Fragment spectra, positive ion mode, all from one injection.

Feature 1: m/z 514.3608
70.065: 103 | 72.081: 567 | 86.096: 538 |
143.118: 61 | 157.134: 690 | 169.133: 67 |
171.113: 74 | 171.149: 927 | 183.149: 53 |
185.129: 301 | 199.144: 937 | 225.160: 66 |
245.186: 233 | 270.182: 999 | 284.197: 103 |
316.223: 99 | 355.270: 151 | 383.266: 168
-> Ion C25H48N5O6+, likely [M+H]+ of C25H47N5O6; structure open. Likely class: Carboxylic acids and derivatives. Eluted at 5.1 min.
Peaks:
m/z 383.266 C19H35N4O4+
m/z 355.270 C18H35N4O3+
m/z 316.223 C15H30N3O4+
m/z 284.197 C14H26N3O3+
m/z 270.182 C13H24N3O3+
m/z 245.186 C12H25N2O3+
m/z 225.160 C12H21N2O2+
m/z 199.144 C10H19N2O2+
m/z 185.129 C9H17N2O2+
m/z 183.149 C10H19N2O+
m/z 171.149 C9H19N2O+
m/z 171.113 C8H15N2O2+
m/z 169.133 C9H17N2O+
m/z 157.134 C8H17N2O+
m/z 143.118 C7H15N2O+
m/z 86.096 C5H12N+
m/z 72.081 C4H10N+
m/z 70.065 C4H8N+

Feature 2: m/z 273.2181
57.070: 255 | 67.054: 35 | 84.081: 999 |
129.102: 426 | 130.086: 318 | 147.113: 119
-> Level 2: Lys-C8:0 | C14H28N2O3 | [M+H]+ | CCCCCCCC(=O)NC(CCCCN)C(=O)O. Eluted at 5.1 min.
Peaks:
m/z 147.113 C6H15N2O2+ (*NC(CCCCN)C(=O)O)
m/z 130.086 C6H12NO2+ (*C(CCCCN)C(=O)O)
m/z 129.102 C6H13N2O+
m/z 84.081 C5H10N+
m/z 67.054 C5H7+
m/z 57.070 C4H9+ (*CCCC)

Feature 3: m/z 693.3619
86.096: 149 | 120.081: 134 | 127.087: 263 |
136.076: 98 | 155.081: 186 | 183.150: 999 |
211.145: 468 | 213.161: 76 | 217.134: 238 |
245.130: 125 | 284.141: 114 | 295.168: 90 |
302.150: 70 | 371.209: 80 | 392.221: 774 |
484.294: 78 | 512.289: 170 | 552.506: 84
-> Ion C36H49N6O8+, likely [M+H]+ of C36H48N6O8; structure open. Likely class: Polypeptides. Eluted at 5.1 min.
Peaks:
m/z 371.209 C20H27N4O3+
m/z 302.150 C16H20N3O3+
m/z 245.130 C14H17N2O2+
m/z 217.134 C13H17N2O+
m/z 213.161 C11H21N2O2+
m/z 211.145 C11H19N2O2+
m/z 183.150 C10H19N2O+
m/z 155.081 C7H11N2O2+
m/z 136.076 C8H10NO+
m/z 127.087 C6H11N2O+
m/z 120.081 C8H10N+
m/z 86.096 C5H12N+

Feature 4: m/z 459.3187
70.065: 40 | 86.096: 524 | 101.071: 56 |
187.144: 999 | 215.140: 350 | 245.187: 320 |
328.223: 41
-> Ion C22H43N4O6+, likely [M+H]+ of C22H42N4O6; structure open. Eluted at 5.1 min.
Peaks:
m/z 328.223 C16H30N3O4+
m/z 245.187 C12H25N2O3+
m/z 215.140 C10H19N2O3+
m/z 187.144 C9H19N2O2+
m/z 101.071 C4H9N2O+
m/z 86.096 C5H12N+

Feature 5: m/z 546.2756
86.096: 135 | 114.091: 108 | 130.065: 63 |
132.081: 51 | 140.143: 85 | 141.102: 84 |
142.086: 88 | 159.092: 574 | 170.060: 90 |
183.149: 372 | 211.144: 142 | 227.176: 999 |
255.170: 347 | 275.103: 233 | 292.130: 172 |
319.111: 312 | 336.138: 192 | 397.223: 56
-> Ion C27H40N5O5S+, likely [M+H]+ of C27H39N5O5S; structure open. Likely class: Polypeptides. Eluted at 5.1 min.
Peaks:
m/z 397.223 C22H29N4O3+
m/z 319.111 C16H19N2O3S+
m/z 292.130 C14H18N3O4+
m/z 275.103 C14H15N2O4+
m/z 255.170 C13H23N2O3+
m/z 227.176 C12H23N2O2+
m/z 211.144 C11H19N2O2+
m/z 183.149 C10H19N2O+
m/z 159.092 C10H11N2+
m/z 142.086 C7H12NO2+
m/z 141.102 C7H13N2O+
m/z 140.143 C9H18N+
m/z 132.081 C9H10N+
m/z 130.065 C9H8N+
m/z 114.091 C6H12NO+
m/z 86.096 C5H12N+

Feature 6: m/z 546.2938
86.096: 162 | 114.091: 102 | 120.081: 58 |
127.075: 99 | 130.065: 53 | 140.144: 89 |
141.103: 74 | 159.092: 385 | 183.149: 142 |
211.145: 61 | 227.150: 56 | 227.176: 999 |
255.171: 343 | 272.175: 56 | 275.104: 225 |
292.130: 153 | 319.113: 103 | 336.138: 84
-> Ion C27H40N5O7+, likely [M+H]+ of C27H39N5O7; structure open. Eluted at 5.1 min.
Peaks:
m/z 319.113 C10H17N5O7+•
m/z 292.130 C14H18N3O4+
m/z 275.104 C14H15N2O4+
m/z 272.175 C16H22N3O+
m/z 255.171 C13H23N2O3+
m/z 227.176 C12H23N2O2+
m/z 227.150 C10H19N4O2+
m/z 211.145 C11H19N2O2+
m/z 183.149 C10H19N2O+
m/z 159.092 C10H11N2+
m/z 141.103 C7H13N2O+
m/z 140.144 C9H18N+
m/z 130.065 C9H8N+
m/z 127.075 C7H11O2+
m/z 120.081 C8H10N+
m/z 114.091 C6H12NO+
m/z 86.096 C5H12N+

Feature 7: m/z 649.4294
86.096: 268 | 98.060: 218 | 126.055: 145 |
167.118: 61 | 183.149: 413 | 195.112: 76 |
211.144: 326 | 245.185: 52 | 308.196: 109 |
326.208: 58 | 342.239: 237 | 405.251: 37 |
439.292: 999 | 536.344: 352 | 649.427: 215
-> Ion C33H57N6O7+, likely [M+H]+ of C33H56N6O7; structure open. Likely class: Polypeptides. Eluted at 5.1 min.
Peaks:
m/z 649.427 precursor
m/z 536.344 C27H46N5O6+
m/z 439.292 C22H39N4O5+
m/z 342.239 C17H32N3O4+
m/z 326.208 C16H28N3O4+
m/z 308.196 C16H26N3O3+
m/z 245.185 C12H25N2O3+
m/z 211.144 C11H19N2O2+
m/z 195.112 C10H15N2O2+
m/z 183.149 C10H19N2O+
m/z 167.118 C9H15N2O+
m/z 126.055 C6H8NO2+
m/z 98.060 C5H8NO+
m/z 86.096 C5H12N+

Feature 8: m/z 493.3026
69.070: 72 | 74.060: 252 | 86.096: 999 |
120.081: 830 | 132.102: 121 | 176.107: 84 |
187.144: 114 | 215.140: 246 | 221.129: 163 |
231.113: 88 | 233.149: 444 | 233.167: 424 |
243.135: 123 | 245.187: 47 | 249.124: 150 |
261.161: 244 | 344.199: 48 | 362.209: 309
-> Ion C25H41N4O6+, likely [M+H]+ of C25H40N4O6; structure open. Eluted at 5.2 min.
Peaks:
m/z 249.124 C13H17N2O3+
m/z 243.135 C11H19N2O4+
m/z 233.149 C10H21N2O4+
m/z 231.113 C13H15N2O2+
m/z 221.129 C12H17N2O2+
m/z 215.140 C10H19N2O3+
m/z 187.144 C9H19N2O2+
m/z 176.107 C11H14NO+
m/z 132.102 C6H14NO2+
m/z 120.081 C8H10N+
m/z 86.096 C5H12N+
m/z 74.060 C3H8NO+
m/z 69.070 C5H9+

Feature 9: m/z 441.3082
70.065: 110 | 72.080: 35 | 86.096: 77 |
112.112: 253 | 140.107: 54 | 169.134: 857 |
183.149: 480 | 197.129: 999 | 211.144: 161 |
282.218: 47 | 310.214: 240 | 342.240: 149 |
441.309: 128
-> Ion C22H41N4O5+, likely [M+H]+ of C22H40N4O5; structure open. Eluted at 5.2 min.
Peaks:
m/z 441.309 precursor
m/z 342.240 C17H32N3O4+ (C5H9NO lost)
m/z 282.218 C15H28N3O2+
m/z 211.144 C11H19N2O2+
m/z 197.129 C10H17N2O2+
m/z 183.149 C10H19N2O+
m/z 169.134 C9H17N2O+
m/z 140.107 C8H14NO+
m/z 112.112 C7H14N+
m/z 86.096 C5H12N+
m/z 70.065 C4H8N+

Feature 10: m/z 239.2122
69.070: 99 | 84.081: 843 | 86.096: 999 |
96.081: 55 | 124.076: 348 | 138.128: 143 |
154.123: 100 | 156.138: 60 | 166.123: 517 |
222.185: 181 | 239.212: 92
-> Ion formula C14H27N2O+; adduct and structure open. Eluted at 5.2 min.
Peaks:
m/z 239.212 precursor
m/z 222.185 C14H24NO+ (NH3 lost)
m/z 166.123 C10H16NO+ (C4H11N lost)
m/z 156.138 C9H18NO+ (C5H9N lost)
m/z 154.123 C9H16NO+ (C5H11N lost)
m/z 138.128 C9H16N+
m/z 124.076 C7H10NO+
m/z 96.081 C6H10N+
m/z 86.096 C5H12N+
m/z 84.081 C5H10N+
m/z 69.070 C5H9+

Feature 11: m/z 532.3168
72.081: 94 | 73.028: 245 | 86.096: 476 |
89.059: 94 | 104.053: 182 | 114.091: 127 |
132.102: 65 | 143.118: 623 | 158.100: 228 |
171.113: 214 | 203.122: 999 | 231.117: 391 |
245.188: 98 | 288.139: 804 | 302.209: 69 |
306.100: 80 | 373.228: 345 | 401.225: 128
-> Ion C24H46N5O6S+, likely [M+H]+ of C24H45N5O6S; structure open. Eluted at 5.2 min.
Peaks:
m/z 401.225 C23H33N2O2S+
m/z 306.100 C12H20NO6S+
m/z 203.122 C9H19N2OS+
m/z 171.113 C8H15N2O2+
m/z 158.100 C8H16NS+
m/z 143.118 C7H15N2O+
m/z 132.102 C6H14NO2+
m/z 114.091 C6H12NO+
m/z 104.053 C4H10NS+
m/z 86.096 C5H12N+
m/z 73.028 C3H5O2+
m/z 72.081 C4H10N+

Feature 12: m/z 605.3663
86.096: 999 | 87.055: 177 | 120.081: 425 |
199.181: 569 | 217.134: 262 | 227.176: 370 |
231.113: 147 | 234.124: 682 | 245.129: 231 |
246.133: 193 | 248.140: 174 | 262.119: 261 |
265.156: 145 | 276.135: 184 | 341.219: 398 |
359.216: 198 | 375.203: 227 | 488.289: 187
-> Ion C30H49N6O7+, likely [M+H]+ of C30H48N6O7; structure open. Eluted at 5.2 min.
Peaks:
m/z 375.203 C19H27N4O4+
m/z 359.216 C15H29N5O5+•
m/z 341.219 C16H29N4O4+
m/z 276.135 C14H18N3O3+
m/z 265.156 C14H21N2O3+
m/z 262.119 C13H16N3O3+
m/z 248.140 C13H18N3O2+
m/z 245.129 C14H17N2O2+
m/z 234.124 C12H16N3O2+
m/z 231.113 C13H15N2O2+
m/z 227.176 C12H23N2O2+
m/z 217.134 C13H17N2O+
m/z 199.181 C11H23N2O+
m/z 120.081 C8H10N+
m/z 87.055 C3H7N2O+
m/z 86.096 C5H12N+

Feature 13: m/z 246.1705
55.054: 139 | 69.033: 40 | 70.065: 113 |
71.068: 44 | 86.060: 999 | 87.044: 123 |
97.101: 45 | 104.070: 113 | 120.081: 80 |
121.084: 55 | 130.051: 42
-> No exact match. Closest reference: 3-hydroxynonanoyl GABA, CCCCCCC(O)CC(=O)NCCCC(=O)O ([M+H]+ 260.1856), shifted by -14.0157 (-CH2). Likely C12H23NO4, observed as [M+H]+. Most simply one CH2 fewer (demethylated form or lower homolog), position undetermined. The scaffold is a hypothesis. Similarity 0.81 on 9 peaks. Eluted at 5.2 min.
Peaks:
m/z 130.051 C5H8NO3+
m/z 104.070 C4H10NO2+
m/z 97.101 C7H13+
m/z 87.044 C4H7O2+
m/z 86.060 C4H8NO+
m/z 69.033 C4H5O+
m/z 55.054 C4H7+

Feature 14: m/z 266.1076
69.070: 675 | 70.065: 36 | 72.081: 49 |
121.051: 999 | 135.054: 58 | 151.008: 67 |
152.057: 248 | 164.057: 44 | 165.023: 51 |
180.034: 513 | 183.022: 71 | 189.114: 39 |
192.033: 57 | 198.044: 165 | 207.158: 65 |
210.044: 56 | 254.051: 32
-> Ion C11H16N5OS+, likely [M+H]+ of C11H15N5OS; structure open. Likely class: Imidazopyrimidines. Eluted at 5.2 min.
Peaks:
m/z 210.044 C7H8N5OS+ (C4H8 lost)
m/z 198.044 C6H8N5OS+ (C5H8 lost)
m/z 192.033 C7H6N5S+ (C4H10O lost)
m/z 180.034 C6H6N5S+ (C5H10O lost)
m/z 165.023 C6H5N4S+
m/z 164.057 C6H6N5O+
m/z 152.057 C5H6N5O+
m/z 151.008 C5H3N4S+
m/z 121.051 C5H5N4+
m/z 72.081 C4H10N+
m/z 69.070 C5H9+
Ranked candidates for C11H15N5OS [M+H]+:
CC(C)=CCNc1nc(S(C)=O)nc2nc[nH]c12 (in silico) 21%
none of these 79%

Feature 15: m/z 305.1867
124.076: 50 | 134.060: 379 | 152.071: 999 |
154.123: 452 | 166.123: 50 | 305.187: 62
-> Ion C17H25N2O3+, likely [M+H]+ of C17H24N2O3; structure open. Eluted at 5.2 min.
Peaks:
m/z 305.187 precursor
m/z 166.123 C10H16NO+
m/z 154.123 C9H16NO+
m/z 152.071 C8H10NO2+
m/z 134.060 C8H8NO+
m/z 124.076 C7H10NO+

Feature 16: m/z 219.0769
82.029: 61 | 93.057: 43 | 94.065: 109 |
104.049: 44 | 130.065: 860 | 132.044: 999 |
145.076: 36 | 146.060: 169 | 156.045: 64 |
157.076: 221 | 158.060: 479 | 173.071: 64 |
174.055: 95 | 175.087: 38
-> Ion C11H11N2O3+, likely [M+H]+ of C11H10N2O3; structure open. Eluted at 5.2 min.
Peaks:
m/z 174.055 C10H8NO2+ (CH3NO lost)
m/z 173.071 C10H9N2O+ (CH2O2 lost)
m/z 158.060 C10H8NO+ (CH3NO2 lost)
m/z 157.076 C10H9N2+ (CH2O3 lost)
m/z 156.045 C10H6NO+ (CH5NO2 lost)
m/z 146.060 C9H8NO+ (C2H3NO2 lost)
m/z 132.044 C8H6NO+ (C3H5NO2 lost)
m/z 130.065 C9H8N+ (C2H3NO3 lost)
m/z 104.049 C7H6N+
m/z 94.065 C6H8N+
m/z 82.029 C4H4NO+

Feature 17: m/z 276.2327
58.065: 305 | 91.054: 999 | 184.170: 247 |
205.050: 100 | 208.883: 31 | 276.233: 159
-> Ion formula C18H30NO+; adduct and structure open. Likely class: Benzene and substituted derivatives. Eluted at 5.2 min.
Peaks:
m/z 276.233 precursor
m/z 184.170 C11H22NO+ (C7H8 lost)
m/z 91.054 C7H7+
m/z 58.065 C3H8N+

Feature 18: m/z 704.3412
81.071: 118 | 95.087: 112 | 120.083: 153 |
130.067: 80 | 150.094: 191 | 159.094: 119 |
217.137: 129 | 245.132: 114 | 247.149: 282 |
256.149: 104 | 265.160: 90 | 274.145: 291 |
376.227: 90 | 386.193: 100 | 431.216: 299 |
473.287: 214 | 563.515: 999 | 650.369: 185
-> Unassigned. Eluted at 5.3 min.

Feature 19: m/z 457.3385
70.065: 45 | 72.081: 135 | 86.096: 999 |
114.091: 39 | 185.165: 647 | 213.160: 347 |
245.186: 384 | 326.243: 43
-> Ion C23H45N4O5+, likely [M+H]+ of C23H44N4O5; structure open. Eluted at 5.3 min.
Peaks:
m/z 326.243 C17H32N3O3+
m/z 245.186 C12H25N2O3+
m/z 213.160 C11H21N2O2+
m/z 185.165 C10H21N2O+
m/z 86.096 C5H12N+
m/z 72.081 C4H10N+
m/z 70.065 C4H8N+

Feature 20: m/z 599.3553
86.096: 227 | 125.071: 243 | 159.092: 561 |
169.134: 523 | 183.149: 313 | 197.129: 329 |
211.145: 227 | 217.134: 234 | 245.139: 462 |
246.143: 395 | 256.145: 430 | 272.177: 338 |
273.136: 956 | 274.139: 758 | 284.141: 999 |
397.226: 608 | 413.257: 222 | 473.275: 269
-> Ion C31H47N6O6+, likely [M+H]+ of C31H46N6O6; structure open. Likely class: Polypeptides. Eluted at 5.3 min.
Peaks:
m/z 473.275 C25H37N4O5+
m/z 397.226 C24H31NO4+•
m/z 272.177 C16H22N3O+
m/z 256.145 C15H18N3O+
m/z 217.134 C13H17N2O+
m/z 211.145 C11H19N2O2+
m/z 197.129 C10H17N2O2+
m/z 183.149 C10H19N2O+
m/z 169.134 C9H17N2O+
m/z 159.092 C10H11N2+
m/z 125.071 C6H9N2O+
m/z 86.096 C5H12N+

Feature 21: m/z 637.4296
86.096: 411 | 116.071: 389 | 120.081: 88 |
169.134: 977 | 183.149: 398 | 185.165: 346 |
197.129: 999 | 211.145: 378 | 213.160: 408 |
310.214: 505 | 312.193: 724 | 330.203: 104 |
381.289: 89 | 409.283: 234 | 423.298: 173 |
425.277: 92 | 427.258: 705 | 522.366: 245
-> Ion C32H57N6O7+, likely [M+H]+ of C32H56N6O7; structure open. Eluted at 5.3 min.
Peaks:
m/z 522.366 C27H48N5O5+
m/z 427.258 C22H37NO7+•
m/z 409.283 C23H39NO5+•
m/z 330.203 C15H28N3O5+
m/z 310.214 C16H28N3O3+
m/z 213.160 C11H21N2O2+
m/z 211.145 C11H19N2O2+
m/z 197.129 C10H17N2O2+
m/z 185.165 C10H21N2O+
m/z 183.149 C10H19N2O+
m/z 169.134 C9H17N2O+
m/z 120.081 C8H10N+
m/z 116.071 C5H10NO2+
m/z 86.096 C5H12N+

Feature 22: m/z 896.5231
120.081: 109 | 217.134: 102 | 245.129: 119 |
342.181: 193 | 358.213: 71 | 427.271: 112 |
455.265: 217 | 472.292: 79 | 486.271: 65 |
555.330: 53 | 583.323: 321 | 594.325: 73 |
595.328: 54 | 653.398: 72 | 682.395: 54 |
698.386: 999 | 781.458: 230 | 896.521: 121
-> Unknown. Eluted at 5.3 min.

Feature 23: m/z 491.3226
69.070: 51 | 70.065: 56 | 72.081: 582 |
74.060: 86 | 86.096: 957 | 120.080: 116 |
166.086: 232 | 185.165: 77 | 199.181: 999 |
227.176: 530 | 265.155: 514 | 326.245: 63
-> Ion C26H43N4O5+, likely [M+H]+ of C26H42N4O5; structure open. Likely class: Polypeptides. Eluted at 5.4 min.
Peaks:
m/z 326.245 C17H32N3O3+
m/z 265.155 C14H21N2O3+
m/z 227.176 C12H23N2O2+
m/z 199.181 C11H23N2O+
m/z 185.165 C10H21N2O+
m/z 166.086 C9H12NO2+
m/z 120.080 C8H10N+
m/z 86.096 C5H12N+
m/z 74.060 C3H8NO+
m/z 72.081 C4H10N+
m/z 70.065 C4H8N+
m/z 69.070 C5H9+
Ranked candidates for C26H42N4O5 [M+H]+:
CC(C)CC(N)C(=O)NC(CC(C)C)C(=O)NC(C(=O)NC(Cc1ccccc1)C(=O)O)C(C)C 13%
CCC(C)C(NC(=O)C(N)CC(C)C)C(=O)NC(C(=O)NC(Cc1ccccc1)C(=O)O)C(C)C (in silico) 3%
none of these 84%

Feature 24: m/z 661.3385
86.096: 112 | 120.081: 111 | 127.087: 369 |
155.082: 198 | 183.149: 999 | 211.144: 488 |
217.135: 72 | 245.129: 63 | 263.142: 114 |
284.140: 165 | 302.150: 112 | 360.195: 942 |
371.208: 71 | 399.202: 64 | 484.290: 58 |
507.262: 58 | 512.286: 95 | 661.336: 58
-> Ion C32H49N6O7S+, likely [M+H]+ of C32H48N6O7S; structure open. Likely class: Polypeptides. Eluted at 5.4 min.
Peaks:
m/z 661.336 precursor
m/z 245.129 C14H17N2O2+
m/z 217.135 C13H17N2O+
m/z 211.144 C11H19N2O2+
m/z 183.149 C10H19N2O+
m/z 155.082 C7H11N2O2+
m/z 127.087 C6H11N2O+
m/z 120.081 C8H10N+
m/z 86.096 C5H12N+
Ranked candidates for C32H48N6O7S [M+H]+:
CSCCC(NC(=O)C(CC(C)C)NC(=O)C1CCCN1C(=O)C(Cc1ccccc1)NC(=O)C1CCCN1C(=O)CN)C(=O)O (in silico) 16%
CCC(C)C(NC(=O)C1CCCN1C(=O)C(Cc1ccccc1)NC(=O)C1CCCN1C(=O)CN)C(=O)NC(CCSC)C(=O)O (in silico) 5%
none of these 79%

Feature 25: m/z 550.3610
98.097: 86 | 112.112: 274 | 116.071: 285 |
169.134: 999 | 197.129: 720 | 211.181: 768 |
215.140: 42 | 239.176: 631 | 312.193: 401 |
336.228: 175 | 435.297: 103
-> Ion C28H48N5O6+, likely [M+H]+ of C28H47N5O6; structure open. Eluted at 5.4 min.
Peaks:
m/z 435.297 C23H39N4O4+
m/z 336.228 C18H30N3O3+
m/z 312.193 C15H26N3O4+
m/z 239.176 C13H23N2O2+
m/z 215.140 C10H19N2O3+
m/z 211.181 C12H23N2O+
m/z 197.129 C10H17N2O2+
m/z 169.134 C9H17N2O+
m/z 116.071 C5H10NO2+
m/z 112.112 C7H14N+
m/z 98.097 C6H12N+

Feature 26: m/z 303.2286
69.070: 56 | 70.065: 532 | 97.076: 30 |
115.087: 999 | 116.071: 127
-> Level 3: C15H30N2O4 | [M+H]+ | 3-hydroxydecanoyl ornithine or isomer | CCCCCCCC(O)CC(=O)NC(CCCN)C(=O)O. Eluted at 5.4 min.
Peaks:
m/z 116.071 C5H10NO2+
m/z 115.087 C5H11N2O+
m/z 70.065 C4H8N+
m/z 69.070 C5H9+

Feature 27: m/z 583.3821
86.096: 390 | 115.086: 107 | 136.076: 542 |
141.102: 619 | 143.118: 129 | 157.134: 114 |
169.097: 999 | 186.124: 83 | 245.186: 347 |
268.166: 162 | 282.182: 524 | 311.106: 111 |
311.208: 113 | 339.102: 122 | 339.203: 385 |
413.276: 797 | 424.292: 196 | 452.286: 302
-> Ion C28H51N6O7+, likely [M+H]+ of C28H50N6O7; structure open. Eluted at 5.4 min.
Peaks:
m/z 452.286 C22H38N5O5+
m/z 424.292 C21H38N5O4+
m/z 413.276 C20H37N4O5+
m/z 339.203 C16H27N4O4+
m/z 311.208 C15H27N4O3+
m/z 311.106 C22H15O2+
m/z 282.182 C14H24N3O3+
m/z 268.166 C13H22N3O3+
m/z 245.186 C12H25N2O3+
m/z 186.124 C8H16N3O2+
m/z 169.097 C8H13N2O2+
m/z 157.134 C8H17N2O+
m/z 143.118 C7H15N2O+
m/z 141.102 C7H13N2O+
m/z 136.076 C8H10NO+
m/z 115.086 C5H11N2O+
m/z 86.096 C5H12N+

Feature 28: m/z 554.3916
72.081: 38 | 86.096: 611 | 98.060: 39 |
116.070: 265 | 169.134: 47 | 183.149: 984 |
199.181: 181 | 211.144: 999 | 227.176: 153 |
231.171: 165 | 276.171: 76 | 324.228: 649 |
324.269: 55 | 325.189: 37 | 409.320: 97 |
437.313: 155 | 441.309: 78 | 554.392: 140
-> Ion C28H52N5O6+, likely [M+H]+ of C28H51N5O6; structure open. Likely class: Polypeptides. Eluted at 5.4 min.
Peaks:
m/z 554.392 precursor
m/z 437.313 C23H41N4O4+
m/z 324.228 C17H30N3O3+
m/z 276.171 C15H22N3O2+
m/z 231.171 C11H23N2O3+
m/z 227.176 C12H23N2O2+
m/z 211.144 C11H19N2O2+
m/z 199.181 C11H23N2O+
m/z 183.149 C10H19N2O+
m/z 169.134 C9H17N2O+
m/z 116.070 C5H10NO2+
m/z 86.096 C5H12N+

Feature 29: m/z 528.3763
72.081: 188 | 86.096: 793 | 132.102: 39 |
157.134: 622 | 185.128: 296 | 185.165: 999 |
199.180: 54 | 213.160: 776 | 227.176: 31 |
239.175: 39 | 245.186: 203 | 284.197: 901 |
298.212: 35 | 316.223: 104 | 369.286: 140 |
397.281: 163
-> Ion C26H50N5O6+, likely [M+H]+ of C26H49N5O6; structure open. Likely class: Carboxylic acids and derivatives. Eluted at 5.4 min.
Peaks:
m/z 397.281 C20H37N4O4+
m/z 369.286 C19H37N4O3+
m/z 316.223 C15H30N3O4+
m/z 284.197 C14H26N3O3+
m/z 245.186 C12H25N2O3+
m/z 213.160 C11H21N2O2+
m/z 199.180 C11H23N2O+
m/z 185.165 C10H21N2O+
m/z 185.128 C9H17N2O2+
m/z 157.134 C8H17N2O+
m/z 86.096 C5H12N+
m/z 72.081 C4H10N+

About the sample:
Species: Burkholderia
Mass spectrometer: Orbitrap ID-X
Preparation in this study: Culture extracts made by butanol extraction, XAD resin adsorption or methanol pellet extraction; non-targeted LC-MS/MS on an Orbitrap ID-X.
Sample metadata: method: Orbitrap ID-X LC-MS/MS; extract: butanol; medium: M20
Study: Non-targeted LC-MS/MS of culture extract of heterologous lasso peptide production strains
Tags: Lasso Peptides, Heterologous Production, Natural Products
